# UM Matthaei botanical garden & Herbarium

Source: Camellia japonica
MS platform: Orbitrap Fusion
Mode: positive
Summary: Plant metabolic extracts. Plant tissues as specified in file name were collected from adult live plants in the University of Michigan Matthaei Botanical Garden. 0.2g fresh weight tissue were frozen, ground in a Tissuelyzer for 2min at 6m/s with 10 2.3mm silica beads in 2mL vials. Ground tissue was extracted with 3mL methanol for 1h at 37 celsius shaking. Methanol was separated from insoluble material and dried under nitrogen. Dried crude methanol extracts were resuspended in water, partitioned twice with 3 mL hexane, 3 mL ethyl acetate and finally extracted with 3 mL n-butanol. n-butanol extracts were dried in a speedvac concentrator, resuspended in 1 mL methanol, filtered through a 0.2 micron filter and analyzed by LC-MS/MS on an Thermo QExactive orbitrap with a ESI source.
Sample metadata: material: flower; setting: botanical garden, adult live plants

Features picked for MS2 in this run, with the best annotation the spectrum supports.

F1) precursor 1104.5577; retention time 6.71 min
85.029 4 C4H5O2+
95.086 4 C7H11+
97.029 9 C5H5O2+
115.039 10 C5H7O3+
127.039 10 C6H7O3+
133.050 10 C5H9O4+
145.050 6 C6H9O4+
175.060 10 C7H11O5+
187.060 29 C8H11O5+
205.070 100 C8H13O6+
337.744 6
381.103 5 C14H21O12+
407.330 39 C29H43O+
425.341 11 C29H45O2+
Call: Likely formula C53H82O23 ([M+NH4]+, ion C53H86NO23+).

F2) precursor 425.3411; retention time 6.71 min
95.086 38 C7H11+
135.117 10 C10H15+
189.164 20 C14H21+
191.180 24 C14H23+
203.144 8 C14H19O+
203.179 7 C15H23+
207.174 7 C14H23O+
217.159 15 C15H21O+
271.206 8 C19H27O+ (C10H18O lost)
337.725 11
337.766 10
389.318 8
407.330 75 C29H43O+ (H2O lost)
425.340 100 C29H45O2+ precursor
Call: The ion is C29H45O2+.

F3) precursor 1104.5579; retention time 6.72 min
85.029 5 C4H5O2+
97.029 9 C5H5O2+
115.039 7 C5H7O3+
127.039 10 C6H7O3+
133.049 8 C5H9O4+
145.049 5 C6H9O4+
175.060 10 C7H11O5+
187.060 26 C8H11O5+
205.070 100 C8H13O6+
319.101 6
363.092 6 C14H19O11+
381.101 4
407.330 35 C29H43O+
425.340 13 C29H45O2+
Call: Likely formula C53H82O23 ([M+NH4]+, ion C53H86NO23+).

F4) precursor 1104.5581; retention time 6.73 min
97.029 8 C5H5O2+
127.039 6 C6H7O3+
133.050 6 C5H9O4+
141.018 5 C6H5O4+
145.049 5 C6H9O4+
157.049 4 C7H9O4+
175.061 9 C7H11O5+
187.060 25 C8H11O5+
205.070 100 C8H13O6+
319.103 6 C13H19O9+
363.092 6 C14H19O11+
381.103 6 C14H21O12+
407.330 30 C29H43O+
425.341 12 C29H45O2+
Call: Likely formula C53H82O23 ([M+NH4]+, ion C53H86NO23+).

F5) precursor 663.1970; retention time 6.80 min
61.029 5 C2H5O2+
85.029 37 C4H5O2+
91.039 33 C3H7O3+
97.029 22 C5H5O2+
127.039 33 C6H7O3+
141.018 56 C6H5O4+
145.049 55 C6H9O4+
159.029 20 C6H7O5+
163.060 100 C6H11O5+
177.039 7 C6H9O6+
217.143 4 C11H21O4+
321.080 5
475.779 5
526.601 5
Call: The ion is C24H39O21+. Class: Organooxygen compounds.

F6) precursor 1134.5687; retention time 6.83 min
85.029 30 C4H5O2+
91.039 21 C3H7O3+
97.029 24 C5H5O2+
127.039 31 C6H7O3+
141.018 37 C6H5O4+
145.049 56 C6H9O4+
159.029 15 C6H7O5+
163.060 100 C6H11O5+
191.179 8 C14H23+
303.072 6 C12H15O9+
321.081 8 C12H17O10+
325.112 5
339.092 17 C12H19O11+
437.341 63 C30H45O2+
Call: Likely formula C54H84O24 ([M+NH4]+, ion C54H88NO24+).

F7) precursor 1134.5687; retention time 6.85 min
85.029 16 C4H5O2+
91.039 16 C3H7O3+
97.029 14 C5H5O2+
127.039 27 C6H7O3+
141.018 30 C6H5O4+
145.049 38 C6H9O4+
159.028 14 C6H7O5+
163.060 100 C6H11O5+
191.179 6 C14H23+
321.081 9 C12H17O10+
325.111 3
339.092 13 C12H19O11+
419.329 3
437.341 47 C30H45O2+
Call: Likely formula C54H84O24 ([M+NH4]+, ion C54H88NO24+).

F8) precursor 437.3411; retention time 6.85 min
95.086 15 C7H11+
109.101 8 C8H13+
135.117 9 C10H15+
137.132 11 C10H17+
149.132 8 C11H17+
191.142 8
191.179 27 C14H23+
203.144 10 C14H19O+
203.179 11 C15H23+
205.159 10 C14H21O+
217.159 7 C15H21O+
219.175 6 C15H23O+
247.168 9
437.341 100 C30H45O2+ precursor
Call: The ion is C30H45O2+.
Ranked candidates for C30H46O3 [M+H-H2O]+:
- CC(C)C1=C2C3CCC4C5(C)CCC(O)C(C)(C)C5CCC4(C)C3(C)CCC2(C=O)CC1=O (0.19)
- CC(C)C1=C2C(CC1=O)C(C=O)CC1(C)C2CCC2C3(C)CCC(O)C(C)(C)C3CCC21C (0.05)
- CC(C)C1=C2C(CCC3(C)C2CCC2C4(C)CCC(O)C(C)(C)C4CCC23C)C(C=O)C1=O (0.04)
- CC(C)C1=C2C3CCC4C5(C)CCC(O)C(C)(C)C5CCC4(C)C3(C)CCC2(C)C(=O)C1=O (0.04)
- other (0.68)

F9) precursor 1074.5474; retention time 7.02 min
85.029 7 C4H5O2+
97.029 9 C5H5O2+
115.039 5 C5H7O3+
127.039 8 C6H7O3+
133.049 7 C5H9O4+
141.018 9 C6H5O4+
145.050 11 C6H9O4+
163.060 20 C6H11O5+
203.142 4
295.103 4 C11H19O9+
407.330 82 C29H43O+
425.341 100 C29H45O2+
601.373 28 C35H53O8+
763.424 19 C41H63O13+
Call: Likely formula C52H80O22 ([M+NH4]+, ion C52H84NO22+). Class: Prenol lipids.

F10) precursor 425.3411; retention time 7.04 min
95.086 2 C7H11+
133.101 2 C10H13+
175.148 3 C13H19+
189.164 3 C14H21+
191.142 2 C13H19O+
191.179 3 C14H23+
203.143 14 C14H19O+
203.179 3 C15H23+
205.158 7 C14H21O+
217.159 19 C15H21O+
337.736 2
337.774 4
407.332 9 C29H43O+ (H2O lost)
425.341 100 C29H45O2+ precursor
Call: The ion is C29H45O2+.

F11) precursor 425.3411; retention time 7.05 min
95.086 4 C7H11+
133.101 3 C10H13+
175.148 4 C13H19+
189.163 3 C14H21+
191.143 5 C13H19O+
191.179 3 C14H23+
203.143 22 C14H19O+
203.178 4
205.158 7
207.173 3
217.158 27 C15H21O+
337.782 4
407.330 11 C29H43O+ (H2O lost)
425.341 100 C29H45O2+ precursor
Call: The ion is C29H45O2+. Co-elutes with F9, which gives this ion as a fragment: possibly formed in the source.

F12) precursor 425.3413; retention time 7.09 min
95.086 9 C7H11+
109.101 4 C8H13+
135.117 4 C10H15+
149.132 5 C11H17+
187.148 4 C14H19+
189.164 4 C14H21+
191.179 16 C14H23+
203.179 9 C15H23+
217.158 4 C15H21O+
217.194 6
229.194 4 C17H25+ (C12H20O2 lost)
337.773 5
337.815 11
425.339 100 C29H45O2+ precursor
Call: The ion is C29H45O2+.
Ranked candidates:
- CC1CCCC2(C(=O)O)CCC3(C)C(=CCC4C5(C)CCC(O)C(C)(C)C5CCC43C)C12 as [M+H-H2O]+ (0.10)
- CC1(C)C=C2C3=CCC4C5(C)CCC(O)C(C)(C)C5CCC4(C)C3(C)CC(=O)C2CC1 as [M+H]+ (0.05)
- CC1CCC2(C(=O)O)CCC3(C)C(=CCC4C3CCC3C(C)(C)C(O)CCC43C)C2C1C as [M+H-H2O]+ (0.03)
- other (0.82)

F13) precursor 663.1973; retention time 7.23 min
61.029 8 C2H5O2+
73.029 4
85.029 33 C4H5O2+
91.039 32 C3H7O3+
91.923 4
97.029 19 C5H5O2+
127.039 42 C6H7O3+
141.018 61 C6H5O4+
145.049 63 C6H9O4+
159.028 14 C6H7O5+
163.060 100 C6H11O5+
343.860 4
397.269 3
551.663 4
Call: The ion is C24H39O21+. Class: Organooxygen compounds.

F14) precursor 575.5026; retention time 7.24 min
57.071 29 C4H9+
67.055 26 C5H7+
69.071 19 C5H9+
71.086 19 C5H11+
81.070 44 C6H9+
83.086 25 C6H11+
85.102 18 C6H13+
95.086 44 C7H11+
97.102 15 C7H13+
109.102 28 C8H13+
133.102 13 C10H13+
239.237 12 C16H31O+
337.800 15
575.503 100 C37H67O4+ precursor
Call: Likely formula C37H68O5 ([M+H-H2O]+, ion C37H67O4+). Class: Glycerolipids.

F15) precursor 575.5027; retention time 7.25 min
57.071 28 C4H9+
67.055 24 C5H7+
69.071 12 C5H9+
71.086 23 C5H11+
81.070 38 C6H9+
83.086 20 C6H11+
85.102 17 C6H13+
95.086 53 C7H11+
97.102 12 C7H13+
109.101 29 C8H13+
123.117 13 C9H15+
135.117 7 C10H15+
263.238 7 C18H31O+
575.503 100 C37H67O4+ precursor
Call: Likely formula C37H68O5 ([M+H-H2O]+, ion C37H67O4+). Class: Glycerolipids.

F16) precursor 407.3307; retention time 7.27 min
95.086 7 C7H11+
119.086 6 C9H11+
135.117 4 C10H15+
147.116 4 C11H15+
161.132 6 C12H17+
175.148 16 C13H19+
187.148 4 C14H19+
189.164 5 C14H21+
191.180 4 C14H23+
203.143 17 C14H19O+
203.179 10 C15H23+
217.158 22 C15H21O+ (C14H22 lost)
389.322 5 C29H41+ (H2O lost)
407.330 100 C29H43O+ precursor
Call: Tentative composition C29H43O+. Possibly formed in the source.

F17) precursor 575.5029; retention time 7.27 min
57.071 24 C4H9+
67.055 17 C5H7+
69.071 18 C5H9+
71.086 17 C5H11+
81.070 31 C6H9+
83.086 19 C6H11+
85.102 18 C6H13+
95.086 39 C7H11+
97.101 11 C7H13+
109.101 26 C8H13+
121.102 9 C9H13+
123.117 15 C9H15+
337.805 10
575.503 100 C37H67O4+ precursor
Call: Likely formula C37H68O5 ([M+H-H2O]+, ion C37H67O4+). Class: Glycerolipids.

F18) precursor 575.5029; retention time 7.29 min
57.071 35 C4H9+
67.055 26 C5H7+
69.070 16 C5H9+
71.086 19 C5H11+
81.070 40 C6H9+
83.086 23 C6H11+
85.102 13 C6H13+
93.070 11 C7H9+
95.086 45 C7H11+
97.101 12 C7H13+
109.101 26 C8H13+
111.117 12 C8H15+
123.117 24 C9H15+
575.502 100 C37H67O4+ precursor
Call: Likely formula C37H68O5 ([M+H-H2O]+, ion C37H67O4+).

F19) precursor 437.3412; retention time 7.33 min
95.086 6 C7H11+
123.117 8 C9H15+
135.117 9 C10H15+
159.116 6 C12H15+
189.163 8 C14H21+
191.179 6 C14H23+
197.134 5
201.165 5 C15H21+
203.179 6 C15H23+
215.143 6 C15H19O+
229.159 10 C16H21O+
337.781 9
419.331 18 C30H43O+ (H2O lost)
437.341 100 C30H45O2+ precursor
Call: The ion is C30H45O2+. Class: Prenol lipids.

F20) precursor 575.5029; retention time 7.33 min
57.071 28 C4H9+
67.055 21 C5H7+
69.070 16 C5H9+
71.086 23 C5H11+
81.070 40 C6H9+
83.086 25 C6H11+
85.102 17 C6H13+
95.086 41 C7H11+
97.101 15 C7H13+
109.101 24 C8H13+
121.101 9 C9H13+
123.117 14 C9H15+
263.236 9
575.502 100 C37H67O4+ precursor
Call: Likely formula C37H68O5 ([M+H-H2O]+, ion C37H67O4+). Class: Glycerolipids.
